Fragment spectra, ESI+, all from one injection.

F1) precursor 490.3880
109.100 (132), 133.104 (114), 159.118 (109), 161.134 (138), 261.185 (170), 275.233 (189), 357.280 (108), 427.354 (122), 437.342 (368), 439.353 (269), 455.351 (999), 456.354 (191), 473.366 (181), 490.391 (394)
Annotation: Composition C30H52NO4+; not identified further. Estimated probability 0.95. Retention time: 670 s.
Peaks:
490.391 C30H52NO4+ (precursor)
455.351 C30H47O3+ (H2O + NH3 lost)
437.342 C30H45O2+ (2 H2O + NH3 lost)
427.354 C29H47O2+ (CH5NO2 lost)
109.100 C8H13+

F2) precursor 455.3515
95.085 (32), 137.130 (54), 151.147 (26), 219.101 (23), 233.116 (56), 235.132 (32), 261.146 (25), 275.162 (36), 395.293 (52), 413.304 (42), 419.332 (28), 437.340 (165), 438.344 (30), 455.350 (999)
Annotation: Composition C30H47O3+; not identified further. Estimated probability 0.98. Retention time: 672 s.
Peaks:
455.350 C30H47O3+ (precursor)
437.340 C30H45O2+ (H2O lost)
413.304 C27H41O3+ (C3H6 lost)
395.293 C27H39O2+ (C3H8O lost)
275.162 C17H23O3+
235.132 C14H19O3+
233.116 C14H17O3+
219.101 C13H15O3+
151.147 C11H19+
95.085 C7H11+
Possible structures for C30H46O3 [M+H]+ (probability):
3alpha-hydroxyolean-11-en-28,13beta-olide, CC1(C)CCC23CCC4(C)C5(C)CCC6C(C)(C)C(O)CCC6(C)C5C=CC4(OC2=O)C3C1 8%
CC(C)C1CCC2C1(C)CCC1(C)C3=C(C(=O)CC21C)C1(C)CCC(O)C(C)(C)C1CC3=O 5%
Alstonic acid B, CC(C)C1CCC2C1(C)CCC1(C)C3=CCC4C(C)(C)C(=O)C3(CCC21C)C4(C)CC(=O)O 5%
Mangiferonic acid, CC(=CCCC(C)C1CCC2(C)C3CCC4C(C)(C)C(=O)CCC45CC35CCC12C)C(=O)O 5%
CC1(C)CCC23CCC4(C)C(=CCC5C6(C)CCC(O)C(C)(C)C6CCC54C)C2C1OC3=O 4%
none of these 73%

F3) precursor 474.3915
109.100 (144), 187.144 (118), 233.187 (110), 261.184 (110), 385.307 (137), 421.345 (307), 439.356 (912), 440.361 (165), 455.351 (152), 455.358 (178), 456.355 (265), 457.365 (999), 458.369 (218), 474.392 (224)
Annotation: Likely formula C30H48O3 ([M+NH4]+, ion C30H52NO3+). Estimated probability 0.94. Retention time: 675 s.
Peaks:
474.392 C30H52NO3+ (precursor)
457.365 C30H49O3+ (NH3 lost)
439.356 C30H47O2+ (H2O + NH3 lost)
421.345 C30H45O+ (2 H2O + NH3 lost)
385.307 C26H41O2+ (C4H11NO lost)
261.184 C17H25O2+

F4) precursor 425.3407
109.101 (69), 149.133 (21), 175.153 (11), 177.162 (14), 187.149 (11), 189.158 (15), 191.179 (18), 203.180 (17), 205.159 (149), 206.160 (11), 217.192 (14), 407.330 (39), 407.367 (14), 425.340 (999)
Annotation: Composition C29H45O2+; not identified further. Estimated probability 0.98. Retention time: 677 s.
Peaks:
425.340 C29H45O2+ (precursor)
407.330 C29H43O+ (H2O lost)
205.159 C14H21O+
191.179 C14H23+
177.162 C13H21+
109.101 C8H13+
Possible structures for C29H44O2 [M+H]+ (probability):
C=C(C)C1CCC2(C)CCC3(C=O)C(CCC4C5(C)CCC(=O)C(C)C5CCC43C)C12 14%
C=C(CC=CC(C)=O)C1CCC2(C)C1CCC1C3(C)CCC(=O)C(C)(C)C3CCC12C 12%
CC(C)=CC(=O)CC(C)C1CCC2C3CC=C4C(C)(C)C(=O)CCC4(C)C3CCC12C 10%
CC1(C)CCC2C(=O)CC3(C)C(=CCC4C5(C)CCC(=O)C(C)(C)C5CCC43C)C2C1 8%
none of these 56%

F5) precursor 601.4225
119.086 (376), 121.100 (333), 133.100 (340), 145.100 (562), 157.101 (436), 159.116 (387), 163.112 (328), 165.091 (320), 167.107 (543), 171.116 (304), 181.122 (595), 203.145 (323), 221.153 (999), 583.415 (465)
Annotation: Composition C40H57O4+; not identified further. Estimated probability 1.00. Retention time: 680 s.
Peaks:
221.153 C14H21O2+
181.122 C11H17O2+
171.116 C13H15+
167.107 C10H15O2+
165.091 C10H13O2+
163.112 C11H15O+
159.116 C12H15+
157.101 C12H13+
145.100 C11H13+
119.086 C9H11+

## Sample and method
Source given for the study: eudicotyledons
Acquired on: Maxis II q-TOF
Preparation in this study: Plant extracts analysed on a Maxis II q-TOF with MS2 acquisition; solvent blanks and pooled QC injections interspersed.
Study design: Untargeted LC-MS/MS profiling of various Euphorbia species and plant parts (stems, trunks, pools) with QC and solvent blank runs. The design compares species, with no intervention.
Title: Various plant parts
Keywords: Euphorbia, LC-MS
